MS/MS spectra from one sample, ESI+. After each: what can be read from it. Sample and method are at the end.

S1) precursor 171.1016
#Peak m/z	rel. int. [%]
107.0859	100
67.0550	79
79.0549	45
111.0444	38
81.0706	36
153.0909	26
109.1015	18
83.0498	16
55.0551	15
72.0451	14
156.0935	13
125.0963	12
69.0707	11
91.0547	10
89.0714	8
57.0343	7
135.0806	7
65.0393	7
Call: Ion C9H15O3+, likely [M+H]+ of C9H14O3; structure open. Collision energy 27.5.
Peaks:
  55.0551 = C4H7+
  57.0343 = C3H5O+
  65.0393 = C5H5+
  67.0550 = C5H7+
  69.0707 = C5H9+
  79.0549 = C6H7+ loss of C3H8O3
  81.0706 = C6H9+ loss of C3H6O3
  83.0498 = C5H7O+ loss of C4H8O2
  91.0547 = C7H7+ loss of C2H8O3
  107.0859 = C8H11+ loss of CH2O2 + H2O
  109.1015 = C8H13+ loss of CH2O3
  111.0444 = C6H7O2+ loss of C3H8O
  125.0963 = C8H13O+ loss of CH2O2
  135.0806 = C9H11O+ loss of 2 H2O
  153.0909 = C9H13O2+ loss of H2O

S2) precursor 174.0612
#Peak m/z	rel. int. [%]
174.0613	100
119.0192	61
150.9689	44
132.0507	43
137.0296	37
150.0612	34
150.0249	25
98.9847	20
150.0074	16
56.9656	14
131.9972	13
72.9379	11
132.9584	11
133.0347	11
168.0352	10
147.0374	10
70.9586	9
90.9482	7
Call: Unknown. Collision energy 27.5.

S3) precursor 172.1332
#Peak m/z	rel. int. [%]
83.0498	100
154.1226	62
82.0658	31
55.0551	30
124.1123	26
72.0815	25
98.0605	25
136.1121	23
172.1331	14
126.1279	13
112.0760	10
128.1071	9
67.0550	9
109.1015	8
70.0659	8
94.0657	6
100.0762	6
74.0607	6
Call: Ion C9H18NO2+, likely [M+H]+ of C9H17NO2; structure open. Collision energy 27.5.
Peaks:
  55.0551 = C4H7+
  67.0550 = C5H7+
  70.0659 = C4H8N+
  72.0815 = C4H10N+
  74.0607 = C3H8NO+ loss of C6H10O
  82.0658 = C5H8N+ loss of C4H10O2
  83.0498 = C5H7O+ loss of C4H11NO
  94.0657 = C6H8N+ loss of C3H10O2
  98.0605 = C5H8NO+ loss of C4H10O
  100.0762 = C5H10NO+ loss of C4H8O
  109.1015 = C8H13+ loss of CH5NO2
  112.0760 = C6H10NO+ loss of C3H8O
  124.1123 = C8H14N+ loss of CH4O2
  126.1279 = C8H16N+ loss of CH2O2
  128.1071 = C7H14NO+ loss of C2H4O
  136.1121 = C9H14N+ loss of 2 H2O
  154.1226 = C9H16NO+ loss of H2O
  172.1331 = C9H18NO2+ (precursor)

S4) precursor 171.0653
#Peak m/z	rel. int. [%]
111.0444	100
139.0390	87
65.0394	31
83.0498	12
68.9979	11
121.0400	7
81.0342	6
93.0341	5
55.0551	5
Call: Ion C8H11O4+, likely [M+H]+ of C8H10O4; structure open. Collision energy 27.5.
Peaks:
  55.0551 = C4H7+
  65.0394 = C5H5+
  68.9979 = C3HO2+
  81.0342 = C5H5O+ loss of C3H6O3
  83.0498 = C5H7O+ loss of C3H4O3
  93.0341 = C6H5O+ loss of C2H6O3
  111.0444 = C6H7O2+ loss of C2H4O2
  139.0390 = C7H7O3+ loss of CH4O

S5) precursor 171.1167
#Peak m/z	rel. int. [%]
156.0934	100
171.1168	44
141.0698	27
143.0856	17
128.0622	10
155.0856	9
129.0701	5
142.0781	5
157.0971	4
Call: The ion is C13H15+. Collision energy 27.5.
Peaks:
  128.0622 = C10H8+•
  129.0701 = C10H9+ loss of C3H6
  141.0698 = C11H9+ loss of C2H6
  143.0856 = C11H11+ loss of C2H4
  155.0856 = C12H11+ loss of CH4
  156.0934 = C12H12+•
  171.1168 = C13H15+ (precursor)

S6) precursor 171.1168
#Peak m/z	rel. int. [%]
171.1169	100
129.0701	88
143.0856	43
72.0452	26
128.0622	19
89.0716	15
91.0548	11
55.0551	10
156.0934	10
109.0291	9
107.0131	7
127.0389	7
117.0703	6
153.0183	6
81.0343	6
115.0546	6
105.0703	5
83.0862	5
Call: The ion is C13H15+. Collision energy 27.5.
Peaks:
  55.0551 = C4H7+
  83.0862 = C6H11+ loss of C7H4
  91.0548 = C7H7+ loss of C6H8
  105.0703 = C8H9+ loss of C5H6
  115.0546 = C9H7+ loss of C4H8
  117.0703 = C9H9+ loss of C4H6
  128.0622 = C10H8+•
  129.0701 = C10H9+ loss of C3H6
  143.0856 = C11H11+ loss of C2H4
  156.0934 = C12H12+•
  171.1169 = C13H15+ (precursor)

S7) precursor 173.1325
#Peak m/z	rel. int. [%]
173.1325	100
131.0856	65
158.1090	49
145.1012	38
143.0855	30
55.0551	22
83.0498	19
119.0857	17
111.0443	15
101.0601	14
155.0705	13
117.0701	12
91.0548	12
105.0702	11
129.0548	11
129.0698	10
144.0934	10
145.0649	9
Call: The ion is C13H17+. Collision energy 27.5.
Peaks:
  55.0551 = C4H7+
  91.0548 = C7H7+ loss of C6H10
  105.0702 = C8H9+ loss of C5H8
  117.0701 = C9H9+ loss of C4H8
  119.0857 = C9H11+ loss of C4H6
  129.0698 = C10H9+ loss of C3H8
  131.0856 = C10H11+ loss of C3H6
  143.0855 = C11H11+ loss of C2H6
  144.0934 = C11H12+•
  145.1012 = C11H13+ loss of C2H4
  158.1090 = C12H14+•
  173.1325 = C13H17+ (precursor)

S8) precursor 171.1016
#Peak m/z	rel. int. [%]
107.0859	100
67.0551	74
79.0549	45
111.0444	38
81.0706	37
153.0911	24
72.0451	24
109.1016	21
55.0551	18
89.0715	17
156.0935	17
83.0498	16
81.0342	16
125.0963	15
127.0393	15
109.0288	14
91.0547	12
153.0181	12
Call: Ion C9H15O3+, likely [M+H]+ of C9H14O3; structure open. Collision energy 27.5.
Peaks:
  55.0551 = C4H7+
  67.0551 = C5H7+
  79.0549 = C6H7+ loss of C3H8O3
  81.0342 = C5H5O+ loss of C4H10O2
  81.0706 = C6H9+ loss of C3H6O3
  83.0498 = C5H7O+ loss of C4H8O2
  91.0547 = C7H7+ loss of C2H8O3
  107.0859 = C8H11+ loss of CH2O2 + H2O
  109.0288 = C6H5O2+ loss of C3H10O
  109.1016 = C8H13+ loss of CH2O3
  111.0444 = C6H7O2+ loss of C3H8O
  125.0963 = C8H13O+ loss of CH2O2
  127.0393 = C6H7O3+ loss of C3H8
  153.0911 = C9H13O2+ loss of H2O

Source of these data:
Species named by the depositors: Indigofera bungeana
Instrument: Q Exactive
Project: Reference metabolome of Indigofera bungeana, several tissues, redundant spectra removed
